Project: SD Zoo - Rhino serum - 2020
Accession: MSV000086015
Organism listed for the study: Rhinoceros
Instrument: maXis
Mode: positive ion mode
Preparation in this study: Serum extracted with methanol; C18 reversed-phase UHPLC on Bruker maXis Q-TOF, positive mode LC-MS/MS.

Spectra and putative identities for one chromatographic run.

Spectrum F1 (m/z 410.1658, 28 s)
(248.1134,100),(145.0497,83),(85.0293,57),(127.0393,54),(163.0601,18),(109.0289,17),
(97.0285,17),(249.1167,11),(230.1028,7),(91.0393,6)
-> Ion formula C16H28NO11+; adduct and structure open. Likely class: Organooxygen compounds. Confidence 0.99.
Annotated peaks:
  85.0293: C4H5O2+
  91.0393: C3H7O3+
  97.0285: C5H5O2+
  109.0289: C6H5O2+
  127.0393: C6H7O3+
  145.0497: C6H9O4+
  163.0601: C6H11O5+
  230.1028: C10H16NO5+ (C6H12O6 lost)
  248.1134: C10H18NO6+ (C6H10O5 lost)
Chance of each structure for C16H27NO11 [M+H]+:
  Linustatin, CC(C)(C#N)OC1OC(COC2OC(CO)C(O)C(O)C2O)C(O)C(O)C1O (0.27)
  not listed (0.73)

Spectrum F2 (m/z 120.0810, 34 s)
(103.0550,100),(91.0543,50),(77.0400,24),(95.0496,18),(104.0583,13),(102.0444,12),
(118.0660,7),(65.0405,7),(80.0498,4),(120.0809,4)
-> Ion formula C8H10N+; adduct and structure open. Confidence 1.00.
Annotated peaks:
  80.0498: C5H6N+ (C3H4 lost)
  91.0543: C7H7+ (CH3N lost)
  103.0550: C8H7+ (NH3 lost)
  120.0809: C8H10N+ (precursor)

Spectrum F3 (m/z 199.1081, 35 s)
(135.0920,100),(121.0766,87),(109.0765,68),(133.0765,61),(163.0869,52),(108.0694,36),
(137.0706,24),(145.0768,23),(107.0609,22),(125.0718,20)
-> Likely formula C9H14N2O3 ([M+H]+, ion C9H15N2O3+). Confidence 0.99.
Annotated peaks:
  107.0609: C6H7N2+ (C3H8O3 lost)
  108.0694: C6H8N2+•
  109.0765: C6H9N2+ (C3H6O3 lost)
  121.0766: C7H9N2+ (C2H6O3 lost)
  125.0718: C6H9N2O+ (C3H6O2 lost)
  133.0765: C8H9N2+ (CH6O3 lost)
  135.0920: C8H11N2+ (CH2O2 + H2O lost)
  137.0706: C7H9N2O+ (C2H6O2 lost)
  145.0768: C9H9N2+ (3 H2O lost)
  163.0869: C9H11N2O+ (2 H2O lost)
Chance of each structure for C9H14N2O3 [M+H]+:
  2-Methyl-3-(2',3',4'-trihydroxybutyl)pyrazine, Cc1nccnc1CC(O)C(O)CO (0.36)
  4-(6-methylpyrazin-2-yl)butane-1,2,3-triol, Cc1cncc(CC(O)C(O)CO)n1 (0.17)
  not listed (0.47)

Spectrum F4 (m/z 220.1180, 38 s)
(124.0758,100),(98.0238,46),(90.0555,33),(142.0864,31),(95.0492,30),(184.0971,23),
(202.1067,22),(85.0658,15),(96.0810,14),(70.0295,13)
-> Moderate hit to pantothenic acid, CC(C)(CO)C(O)C(=O)NCCC(=O)O; C9H17NO5 as [M+H]+. The formula is firmer than the structure.
Annotated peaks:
  70.0295: C3H4NO+ (C6H14O4 lost)
  85.0658: C5H9O+ (C4H9NO4 lost)
  90.0555: C3H8NO2+ (C6H10O3 lost)
  95.0492: C6H7O+ (C3H11NO4 lost)
  96.0810: C6H10N+ (C3H8O5 lost)
  98.0238: C4H4NO2+ (C5H14O3 lost)
  124.0758: C7H10NO+ (C2H8O4 lost)
  142.0864: C7H12NO2+ (C2H6O3 lost)
  184.0971: C9H14NO3+ (2 H2O lost)

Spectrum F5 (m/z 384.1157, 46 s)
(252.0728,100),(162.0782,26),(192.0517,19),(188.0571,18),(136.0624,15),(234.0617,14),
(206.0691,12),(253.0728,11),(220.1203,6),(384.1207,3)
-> [M+H]+ of S-N6-succinyladenosine (C14H17N5O8); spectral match. O=C(O)CC(Nc1ncnc2c1ncn2C1OC(CO)C(O)C1O)C(=O)O Stereochemistry is not determined.
Annotated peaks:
  136.0624: C5H6N5+ protonated adenine
  162.0782: C7H8N5+
  188.0571: C8H6N5O+ (C6H12O7 lost)
  206.0691: C10H10N2O3+•
  234.0617: C8H12NO7+ (C6H6N4O lost)
  253.0728: C13H9N4O2+ (CH9NO6 lost)
  384.1207: C14H18N5O8+ (precursor)

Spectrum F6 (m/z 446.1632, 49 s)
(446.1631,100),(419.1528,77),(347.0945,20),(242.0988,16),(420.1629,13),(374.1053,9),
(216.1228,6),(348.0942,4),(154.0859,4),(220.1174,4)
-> Likely formula C17H29NO11 ([M+Na]+, ion C17H29NNaO11+). Confidence 0.91.
Annotated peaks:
  154.0859: C8H12NO2+
  216.1228: C10H18NO4+
  348.0942: C13H18NO10+ (C4H11NaO lost)
  419.1528: C16H28NaO11+ (HCN lost)
  446.1631: C17H29NNaO11+ (precursor)
Chance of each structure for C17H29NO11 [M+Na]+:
  Neolinustatin, CCC(C)(C#N)OC1OC(COC2OC(CO)C(O)C(O)C2O)C(O)C(O)C1O (0.36)
  CCC(C)(C#N)OC1OC(C(O)C2OC(CO)C(O)C(O)C2O)C(O)C(O)C1O (0.07)
  not listed (0.57)

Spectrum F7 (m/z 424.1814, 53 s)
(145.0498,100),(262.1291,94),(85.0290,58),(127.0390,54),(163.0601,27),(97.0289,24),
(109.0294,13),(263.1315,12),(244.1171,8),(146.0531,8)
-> Likely formula C17H29NO11 ([M+H]+, ion C17H30NO11+). Confidence 0.98.
Annotated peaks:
  85.0290: C4H5O2+
  97.0289: C5H5O2+
  109.0294: C6H5O2+
  127.0390: C6H7O3+
  145.0498: C6H9O4+
  163.0601: C6H11O5+
  262.1291: C11H20NO6+ (C6H10O5 lost)
Chance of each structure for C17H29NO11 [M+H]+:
  Neolinustatin, CCC(C)(C#N)OC1OC(COC2OC(CO)C(O)C(O)C2O)C(O)C(O)C1O (0.11)
  not listed (0.89)

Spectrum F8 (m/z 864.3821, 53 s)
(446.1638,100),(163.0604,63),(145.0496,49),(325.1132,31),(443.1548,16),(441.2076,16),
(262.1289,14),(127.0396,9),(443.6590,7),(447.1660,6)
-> Likely formula C17H29NO11 ([2M+NH4]+, ion C34H62N3O22+). Another ion of the same compound would help confirm this. Confidence 0.90.
Annotated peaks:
  127.0396: C6H7O3+
  145.0496: C6H9O4+
  163.0604: C6H11O5+
  262.1289: C11H20NO6+
  325.1132: C12H21O10+
  441.2076: C29H29O4+
  446.1638: C14H28N3O13+

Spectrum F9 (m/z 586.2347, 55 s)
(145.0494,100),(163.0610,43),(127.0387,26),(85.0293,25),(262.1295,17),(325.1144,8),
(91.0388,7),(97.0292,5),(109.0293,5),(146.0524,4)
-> Ion formula C23H40NO16+; adduct and structure open. Confidence 0.99.
Annotated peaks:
  85.0293: C4H5O2+
  91.0388: C3H7O3+
  97.0292: C5H5O2+
  109.0293: C6H5O2+
  127.0387: C6H7O3+
  145.0494: C6H9O4+
  163.0610: C6H11O5+
  262.1295: C11H20NO6+
  325.1144: C12H21O10+

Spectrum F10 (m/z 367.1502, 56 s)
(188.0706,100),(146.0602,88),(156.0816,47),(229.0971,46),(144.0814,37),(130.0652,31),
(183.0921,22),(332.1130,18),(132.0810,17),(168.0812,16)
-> Tentative: 1-beta-D-Glucopyranosyl-L-tryptophan (C17H22N2O7, [M+H]+), NC(Cc1cn(C2OC(CO)C(O)C(O)C2O)c2ccccc12)C(=O)O, or a close isomer.
Annotated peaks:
  130.0652: C9H8N+
  132.0810: C9H10N+
  144.0814: C10H10N+
  146.0602: C9H8NO+
  156.0816: C11H10N+
  168.0812: C12H10N+ (C5H13NO7 lost)
  183.0921: C12H11N2+ (C5H12O7 lost)
  188.0706: C11H10NO2+ (C6H13NO5 lost)
  229.0971: C13H13N2O2+ (C4H10O5 lost)
  332.1130: C17H18NO6+ (H2O + NH3 lost)

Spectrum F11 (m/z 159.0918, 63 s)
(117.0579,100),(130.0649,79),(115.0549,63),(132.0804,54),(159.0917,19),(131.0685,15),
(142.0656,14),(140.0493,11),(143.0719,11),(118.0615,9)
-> Likely formula C10H10N2 ([M+H]+, ion C10H11N2+). Confidence 0.94.
Annotated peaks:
  115.0549: C9H7+ (CH4N2 lost)
  117.0579: C8H7N+•
  130.0649: C9H8N+ (CH3N lost)
  132.0804: C9H10N+ (HCN lost)
  142.0656: C10H8N+ (NH3 lost)
  159.0917: C10H11N2+ (precursor)
Chance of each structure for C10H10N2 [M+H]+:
  1,2,3,4-tetrahydropyrrolo[2,3-b]indole, c1ccc2c3c([nH]c2c1)NCC3 (0.39)
  3-(aziridin-2-yl)-1H-indole, c1ccc2c(C3CN3)c[nH]c2c1 (0.10)
  2-(1H-indol-3-yl)ethanimine, N=CCc1c[nH]c2ccccc12 (0.06)
  not listed (0.45)

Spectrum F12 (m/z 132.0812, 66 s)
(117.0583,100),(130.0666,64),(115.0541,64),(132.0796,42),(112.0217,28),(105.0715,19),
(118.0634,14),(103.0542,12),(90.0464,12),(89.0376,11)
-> Ion formula C9H10N+; adduct and structure open. May be an in-source fragment. Confidence 0.98.
Annotated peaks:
  90.0464: C7H6+•
  103.0542: C8H7+ (CH3N lost)
  115.0541: C9H7+ (NH3 lost)
  117.0583: C8H7N+•
  132.0796: C9H10N+ (precursor)

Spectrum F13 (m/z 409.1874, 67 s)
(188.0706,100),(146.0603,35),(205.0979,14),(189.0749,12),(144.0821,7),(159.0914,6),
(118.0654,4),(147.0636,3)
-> Ion formula C22H25N4O4+; adduct and structure open. Confidence 0.99.
Annotated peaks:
  118.0654: C8H8N+
  144.0821: C10H10N+
  146.0603: C9H8NO+
  159.0914: C10H11N2+
  188.0706: C11H10NO2+
  205.0979: C11H13N2O2+
Chance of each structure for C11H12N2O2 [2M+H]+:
  Tryptophan, NC(Cc1c[nH]c2ccccc12)C(=O)O (0.30)
  not listed (0.70)

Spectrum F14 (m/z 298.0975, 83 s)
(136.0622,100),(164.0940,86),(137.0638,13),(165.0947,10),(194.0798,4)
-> Likely formula C11H15N5O3S ([M+H]+, ion C11H16N5O3S+). Confidence 0.94.
Annotated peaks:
  136.0622: C5H6N5+ (C6H10O3S lost)
  164.0940: C7H10N5+ (C4H6O3S lost)
Chance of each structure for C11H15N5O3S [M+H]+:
  5'-methylthioadenosine, CSCC1OC(n2cnc3c(N)ncnc32)C(O)C1O (0.26)
  CC1(n2cnc3c(N)ncnc32)OC(CO)C(O)C1S (0.03)
  not listed (0.71)

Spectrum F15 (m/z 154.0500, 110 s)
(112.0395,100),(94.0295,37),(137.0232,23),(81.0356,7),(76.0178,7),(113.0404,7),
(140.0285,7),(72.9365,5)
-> Likely formula C7H7NO3 ([M+H]+, ion C7H8NO3+). Confidence 0.95.
Annotated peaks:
  94.0295: C5H4NO+ (C2H4O2 lost)
  112.0395: C5H6NO2+ (C2H2O lost)
  137.0232: C7H5O3+ (NH3 lost)

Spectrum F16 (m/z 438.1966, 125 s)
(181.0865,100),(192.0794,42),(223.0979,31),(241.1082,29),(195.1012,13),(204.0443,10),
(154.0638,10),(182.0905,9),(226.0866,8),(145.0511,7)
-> Likely formula C18H28O11 ([M+NH4]+, ion C18H32NO11+). Confidence 0.97.
Annotated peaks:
  181.0865: C10H13O3+
  192.0794: C11H12O3+•
  195.1012: C11H15O3+
  223.0979: C12H15O4+
  226.0866: C14H12NO2+
  241.1082: C12H17O5+ (C6H15NO6 lost)

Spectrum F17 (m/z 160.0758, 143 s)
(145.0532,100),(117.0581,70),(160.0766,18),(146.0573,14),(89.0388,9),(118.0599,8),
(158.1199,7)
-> Ion formula C10H10NO+; adduct and structure open. Confidence 0.99.
Annotated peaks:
  89.0388: C7H5+ (C3H5NO lost)
  117.0581: C8H7N+•
  145.0532: C9H7NO+•
  160.0766: C10H10NO+ (precursor)

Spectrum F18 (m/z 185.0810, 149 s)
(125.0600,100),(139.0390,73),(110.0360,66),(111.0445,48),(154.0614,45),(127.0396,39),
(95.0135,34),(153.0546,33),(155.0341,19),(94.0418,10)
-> Likely formula C9H12O4 ([M+H]+, ion C9H13O4+). Likely class: Phenols. Confidence 0.98.
Annotated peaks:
  95.0135: C5H3O2+ (C4H10O2 lost)
  110.0360: C6H6O2+•
  111.0445: C6H7O2+ (C3H6O2 lost)
  125.0600: C7H9O2+ (C2H4O2 lost)
  127.0396: C6H7O3+ (C3H6O lost)
  139.0390: C7H7O3+ (C2H6O lost)
  153.0546: C8H9O3+ (CH4O lost)
  155.0341: C7H7O4+ (C2H6 lost)
Chance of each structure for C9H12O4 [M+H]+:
  3,4,5-Trimethoxyphenol, COc1cc(O)cc(OC)c1OC (0.37)
  2,4,5-trimethoxyphenol, COc1cc(OC)c(OC)cc1O (0.06)
  2,3,5-trimethoxyphenol, COc1cc(O)c(OC)c(OC)c1 (0.06)
  not listed (0.51)

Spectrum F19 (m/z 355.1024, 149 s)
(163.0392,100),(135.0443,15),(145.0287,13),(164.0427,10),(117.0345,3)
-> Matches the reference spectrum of Chlorogenic Acid. Formula C16H18O9, ion [M+H]+, structure O=C(C=Cc1ccc(O)c(O)c1)OC1CC(O)(C(=O)O)CC(O)C1O. The isomer Cryptochlorogenic acid (O=C(C=Cc1ccc(O)c(O)c1)OC1C(O)CC(O)(C(=O)O)CC1O) fits about as well.
Annotated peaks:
  117.0345: C8H5O+
  135.0443: C8H7O2+
  145.0287: C9H5O2+
  163.0392: C9H7O3+ (C7H12O6 lost)

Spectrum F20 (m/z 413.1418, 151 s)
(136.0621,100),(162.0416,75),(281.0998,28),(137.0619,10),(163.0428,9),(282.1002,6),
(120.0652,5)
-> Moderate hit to N6-Threonylcarbamoyladenosine, CC(O)C(NC(=O)Nc1ncnc2c1ncn2C1OC(CO)C(O)C1O)C(=O)O; C15H20N6O8 as [M+H]+. The formula is firmer than the structure.
Annotated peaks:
  120.0652: C4H10NO3+
  136.0621: C5H6N5+
  162.0416: C6H4N5O+
  281.0998: C10H13N6O4+ (C5H8O4 lost)

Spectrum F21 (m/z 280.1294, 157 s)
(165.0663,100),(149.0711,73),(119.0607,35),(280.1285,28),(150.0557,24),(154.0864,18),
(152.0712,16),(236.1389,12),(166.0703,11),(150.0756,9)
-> Ion formula C13H18N3O4+; adduct and structure open. Confidence 0.93.
Annotated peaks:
  119.0607: C7H7N2+ (C6H11NO4 lost)
  149.0711: C8H9N2O+ (C5H9NO3 lost)
  150.0557: C8H8NO2+ (C5H10N2O2 lost)
  152.0712: C8H10NO2+ (C5H8N2O2 lost)
  154.0864: C8H12NO2+ (C5H6N2O2 lost)
  165.0663: C8H9N2O2+ (C5H9NO2 lost)
  280.1285: C13H18N3O4+ (precursor)
Chance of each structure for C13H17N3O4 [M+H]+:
  Cc1ncc(CO)c(C=NN2CCCC2C(=O)O)c1O (in silico) (0.12)
  not listed (0.88)

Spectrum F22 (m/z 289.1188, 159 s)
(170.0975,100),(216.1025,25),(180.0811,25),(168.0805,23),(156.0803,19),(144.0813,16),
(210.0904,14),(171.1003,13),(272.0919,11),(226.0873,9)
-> Likely formula C15H16N2O4 ([M+H]+, ion C15H17N2O4+). Confidence 0.97.
Annotated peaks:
  144.0813: C10H10N+ (C5H7NO4 lost)
  156.0803: C11H10N+ (C4H7NO4 lost)
  168.0805: C12H10N+ (C3H7NO4 lost)
  170.0975: C12H12N+ (C3H5NO4 lost)
  180.0811: C13H10N+ (C2H7NO4 lost)
  216.1025: C13H14NO2+ (C2H3NO2 lost)
  226.0873: C14H12NO2+ (CH5NO2 lost)
  272.0919: C15H14NO4+ (NH3 lost)
Chance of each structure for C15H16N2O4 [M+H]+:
  O=C(O)CCC1NC(C(=O)O)Cc2c1[nH]c1ccccc21 (0.49)
  O=C(O)CCC1(C(=O)O)NCCc2c1[nH]c1ccccc21 (0.09)
  not listed (0.42)

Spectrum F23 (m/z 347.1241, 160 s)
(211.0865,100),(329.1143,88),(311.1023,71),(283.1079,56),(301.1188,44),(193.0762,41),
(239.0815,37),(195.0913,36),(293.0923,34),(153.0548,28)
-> Likely formula C17H18N2O6 ([M+H]+, ion C17H19N2O6+). Confidence 0.98.
Annotated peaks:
  153.0548: C8H9O3+ (C9H10N2O3 lost)
  193.0762: C13H9N2+ (C4H10O6 lost)
  195.0913: C13H11N2+ (C4H8O6 lost)
  211.0865: C13H11N2O+ (C4H8O5 lost)
  239.0815: C14H11N2O2+ (C3H8O4 lost)
  283.1079: C16H15N2O3+ (CH2O2 + H2O lost)
  293.0923: C17H13N2O3+ (3 H2O lost)
  301.1188: C16H17N2O4+ (CH2O2 lost)
  329.1143: C17H17N2O5+ (H2O lost)
Chance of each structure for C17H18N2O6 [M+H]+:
  O=C(O)c1cc2c([nH]c3ccccc32)c(C(O)CC(O)C(O)CO)n1 (in silico) (0.14)
  not listed (0.86)

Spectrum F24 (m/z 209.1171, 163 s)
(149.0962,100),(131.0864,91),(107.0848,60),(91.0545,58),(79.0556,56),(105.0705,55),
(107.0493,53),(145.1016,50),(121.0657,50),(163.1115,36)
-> Ion formula C12H17O3+; adduct and structure open. Confidence 1.00.
Annotated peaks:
  91.0545: C7H7+ (C5H10O3 lost)
  105.0705: C8H9+ (C4H8O3 lost)
  107.0493: C7H7O+ (C5H10O2 lost)
  121.0657: C8H9O+ (C4H8O2 lost)
  131.0864: C10H11+ (C2H6O3 lost)
  145.1016: C11H13+ (CH2O2 + H2O lost)
  149.0962: C10H13O+ (C2H4O2 lost)
  163.1115: C11H15O+ (CH2O2 lost)

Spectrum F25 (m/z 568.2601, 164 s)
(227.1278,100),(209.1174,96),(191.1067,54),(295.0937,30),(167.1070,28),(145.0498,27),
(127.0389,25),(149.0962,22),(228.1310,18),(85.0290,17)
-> Likely formula C24H38O14 ([M+NH4]+, ion C24H42NO14+). Confidence 0.97.
Annotated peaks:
  85.0290: C4H5O2+
  127.0389: C6H7O3+
  145.0498: C6H9O4+
  149.0962: C10H13O+
  167.1070: C10H15O2+
  191.1067: C12H15O2+
  209.1174: C12H17O3+
  227.1278: C12H19O4+
Chance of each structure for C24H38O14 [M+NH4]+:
  O=C(O)CC1CCC(=O)C1CC=CCCOC1OC(COC2OC(CO)C(O)C(O)C2O)C(O)C(O)C1O (in silico) (0.06)
  O=C(O)CC1CCC(=O)C1CC=CCCOC1OC(CO)C(O)C(O)C1OC1OC(CO)C(O)C(O)C1O (in silico) (0.04)
  CC=CC(CC1C(=O)CCC1CC(=O)O)OC1OC(CO)C(OC2OC(CO)C(O)C(O)C2O)C(O)C1O (0.03)
  not listed (0.87)

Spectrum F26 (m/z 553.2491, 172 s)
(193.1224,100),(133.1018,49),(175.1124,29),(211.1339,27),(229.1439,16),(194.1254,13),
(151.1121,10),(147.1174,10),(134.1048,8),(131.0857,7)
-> Ion formula C24H41O14+; adduct and structure open. Confidence 0.98.
Annotated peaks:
  131.0857: C10H11+
  133.1018: C10H13+
  147.1174: C11H15+
  151.1121: C10H15O+
  175.1124: C12H15O+
  193.1224: C12H17O2+
  211.1339: C12H19O3+
  229.1439: C12H21O4+

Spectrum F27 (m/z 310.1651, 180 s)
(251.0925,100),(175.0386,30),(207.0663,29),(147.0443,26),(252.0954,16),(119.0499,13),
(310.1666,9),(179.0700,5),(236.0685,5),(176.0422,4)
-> Level 3: C16H24NO5 | [M]+ | Sinapine or isomer | COc1cc(C=CC(=O)OCC[N+](C)(C)C)cc(OC)c1O.
Annotated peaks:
  119.0499: C8H7O+ (C8H17NO4 lost)
  147.0443: C9H7O2+ (C7H17NO3 lost)
  179.0700: C10H11O3+ (C6H13NO2 lost)
  207.0663: C11H11O4+ (C5H13NO lost)
  251.0925: C13H15O5+ (C3H9N lost)
  310.1666: C16H24NO5+ (precursor)

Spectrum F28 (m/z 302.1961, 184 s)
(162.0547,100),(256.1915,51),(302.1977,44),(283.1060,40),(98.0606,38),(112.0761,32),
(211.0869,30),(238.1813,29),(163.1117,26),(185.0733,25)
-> Ion formula C15H28NO5+; adduct and structure open. Confidence 0.97.
Annotated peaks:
  98.0606: C5H8NO+
  112.0761: C6H10NO+ (C9H18O4 lost)
  162.0547: C9H8NO2+ (C6H20O3 lost)
  163.1117: C11H15O+ (C4H13NO4 lost)
  238.1813: C14H24NO2+ (CH2O2 + H2O lost)
  256.1915: C14H26NO3+ (CH2O2 lost)
  302.1977: C15H28NO5+ (precursor)

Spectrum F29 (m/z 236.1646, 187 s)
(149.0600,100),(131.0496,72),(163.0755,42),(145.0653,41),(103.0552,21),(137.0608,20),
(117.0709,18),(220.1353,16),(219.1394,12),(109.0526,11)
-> Likely formula C14H21NO2 ([M+H]+, ion C14H22NO2+). Confidence 0.97.
Annotated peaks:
  103.0552: C8H7+ (C6H15NO2 lost)
  109.0526: C6H7NO+•
  117.0709: C9H9+ (C5H13NO2 lost)
  137.0608: C8H9O2+ (C6H13N lost)
  149.0600: C9H9O2+ (C5H13N lost)
  163.0755: C10H11O2+ (C4H11N lost)
  219.1394: C14H19O2+ (NH3 lost)
Chance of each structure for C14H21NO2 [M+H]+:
  1-pentyl-1,2,3,4-tetrahydroisoquinoline-6,7-diol, CCCCCC1NCCc2cc(O)c(O)cc21 (0.26)
  not listed (0.74)

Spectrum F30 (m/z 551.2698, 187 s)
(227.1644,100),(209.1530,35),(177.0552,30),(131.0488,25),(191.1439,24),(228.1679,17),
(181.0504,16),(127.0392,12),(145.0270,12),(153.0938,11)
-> Likely formula C25H42O13 ([M+H]+, ion C25H43O13+). Confidence 0.98.
Annotated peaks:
  127.0392: C6H7O3+
  131.0488: C9H7O+
  177.0552: C10H9O3+
  181.0504: C9H9O4+
  191.1439: C13H19O+
  227.1644: C13H23O3+

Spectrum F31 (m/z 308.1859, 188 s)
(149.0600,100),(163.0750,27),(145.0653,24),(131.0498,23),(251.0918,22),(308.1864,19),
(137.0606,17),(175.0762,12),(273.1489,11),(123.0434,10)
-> Ion formula C17H26NO4+; adduct and structure open. Confidence 0.99.
Annotated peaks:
  131.0498: C9H7O+ (C8H19NO3 lost)
  137.0606: C8H9O2+ (C9H17NO2 lost)
  145.0653: C10H9O+ (C7H17NO3 lost)
  149.0600: C9H9O2+ (C8H17NO2 lost)
  163.0750: C10H11O2+ (C7H15NO2 lost)
  175.0762: C11H11O2+ (C6H15NO2 lost)
  273.1489: C17H21O3+ (H2O + NH3 lost)
  308.1864: C17H26NO4+ (precursor)

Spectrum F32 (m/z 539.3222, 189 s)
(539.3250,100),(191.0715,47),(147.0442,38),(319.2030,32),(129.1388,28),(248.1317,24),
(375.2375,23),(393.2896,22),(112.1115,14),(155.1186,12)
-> Likely formula C30H42N4O5 ([M+H]+, ion C30H43N4O5+). Confidence 0.96.
Annotated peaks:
  112.1115: C7H14N+
  129.1388: C7H17N2+
  147.0442: C9H7O2+
  155.1186: C8H15N2O+
  191.0715: C11H11O3+
  248.1317: C17H16N2+•
  319.2030: C18H27N2O3+
  393.2896: C23H39NO4+•
  539.3250: C30H43N4O5+ (precursor)
Chance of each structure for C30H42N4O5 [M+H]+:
  COc1ccc(C=CC(=O)N2CCCCNCCCNC(c3ccc(O)cc3)CC(=O)NCCC2)cc1OC (in silico) (0.13)
  not listed (0.87)

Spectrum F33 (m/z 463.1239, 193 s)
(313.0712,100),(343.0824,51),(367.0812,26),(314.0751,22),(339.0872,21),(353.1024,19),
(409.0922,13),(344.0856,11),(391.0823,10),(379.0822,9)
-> Ion formula C22H23O11+; adduct and structure open. Confidence 1.00.
Annotated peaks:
  313.0712: C17H13O6+ (C5H10O5 lost)
  339.0872: C19H15O6+ (C3H8O5 lost)
  343.0824: C18H15O7+ (C4H8O4 lost)
  353.1024: C20H17O6+ (C2H6O5 lost)
  367.0812: C20H15O7+ (C2H8O4 lost)
  379.0822: C21H15O7+ (CH8O4 lost)
  391.0823: C22H15O7+ (H8O4 lost)
  409.0922: C22H17O8+ (3 H2O lost)

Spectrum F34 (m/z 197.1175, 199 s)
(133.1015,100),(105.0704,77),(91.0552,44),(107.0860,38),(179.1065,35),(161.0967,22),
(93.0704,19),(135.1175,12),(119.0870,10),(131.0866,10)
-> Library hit: Loliolide; C11H16O3; [M+H]+; CC1(C)CC(O)CC2(C)OC(=O)C=C12.
Annotated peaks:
  91.0552: C7H7+ (C4H10O3 lost)
  93.0704: C7H9+ (C4H8O3 lost)
  105.0704: C8H9+ (C3H8O3 lost)
  107.0860: C8H11+ (C3H6O3 lost)
  131.0866: C10H11+ (CH6O3 lost)
  133.1015: C10H13+ (CH2O2 + H2O lost)
  135.1175: C10H15+ (CH2O3 lost)
  161.0967: C11H13O+ (2 H2O lost)
  179.1065: C11H15O2+ (H2O lost)

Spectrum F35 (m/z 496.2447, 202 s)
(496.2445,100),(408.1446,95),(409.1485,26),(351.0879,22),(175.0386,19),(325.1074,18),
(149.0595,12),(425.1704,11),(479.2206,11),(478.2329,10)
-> Likely formula C27H33N3O6 ([M+H]+, ion C27H34N3O6+). Confidence 0.94.
Annotated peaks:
  149.0595: C9H9O2+
  325.1074: C19H17O5+ (C8H17N3O lost)
  351.0879: C20H15O6+ (C7H19N3 lost)
  408.1446: C23H22NO6+ (C4H12N2 lost)
  479.2206: C27H31N2O6+ (NH3 lost)
  496.2445: C27H34N3O6+ (precursor)
Chance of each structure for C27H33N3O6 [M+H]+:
  COc1ccc2cc1Oc1cc(cc(OC)c1O)C=CC(=O)NCCCCNCCCNC(=O)C=C2 (0.07)
  COc1cc2ccc1Oc1cc(cc(OC)c1O)C=CC(=O)NCCCCNCCCNC(=O)C=C2 (in silico) (0.05)
  COc1c2ccc(c1OC)Oc1cc(ccc1O)C=CC(=O)NCCCNCCCCNC(=O)C=C2 (0.04)
  not listed (0.84)

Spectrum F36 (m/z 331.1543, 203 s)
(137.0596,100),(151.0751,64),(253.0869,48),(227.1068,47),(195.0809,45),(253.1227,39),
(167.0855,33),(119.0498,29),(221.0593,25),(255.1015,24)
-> Likely formula C19H22O5 ([M+H]+, ion C19H23O5+). Confidence 0.96.
Annotated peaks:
  119.0498: C8H7O+
  137.0596: C8H9O2+ (C11H14O3 lost)
  151.0751: C9H11O2+ (C10H12O3 lost)
  167.0855: C13H11+ (C6H12O5 lost)
  195.0809: C14H11O+ (C5H12O4 lost)
  227.1068: C15H15O2+ (C4H8O3 lost)
  253.0869: C16H13O3+ (C3H10O2 lost)
  253.1227: C17H17O2+ (C2H6O3 lost)
  255.1015: C16H15O3+ (C3H8O2 lost)

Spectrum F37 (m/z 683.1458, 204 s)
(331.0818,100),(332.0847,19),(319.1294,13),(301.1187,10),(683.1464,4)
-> Ion formula C29H31O19+; adduct and structure open. Likely class: Flavonoids. Confidence 1.00.
Annotated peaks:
  331.0818: C17H15O7+
  683.1464: C29H31O19+ (precursor)

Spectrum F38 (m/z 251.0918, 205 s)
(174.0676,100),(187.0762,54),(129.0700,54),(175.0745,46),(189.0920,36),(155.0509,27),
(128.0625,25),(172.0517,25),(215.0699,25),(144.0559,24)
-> Likely formula C13H14O5 ([M+H]+, ion C13H15O5+). Confidence 0.95.
Annotated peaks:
  128.0625: C10H8+•
  129.0700: C10H9+ (C3H6O5 lost)
  172.0517: C11H8O2+•
  174.0676: C11H10O2+•
  187.0762: C12H11O2+ (CH2O2 + H2O lost)
  189.0920: C12H13O2+ (CH2O3 lost)
  215.0699: C13H11O3+ (2 H2O lost)
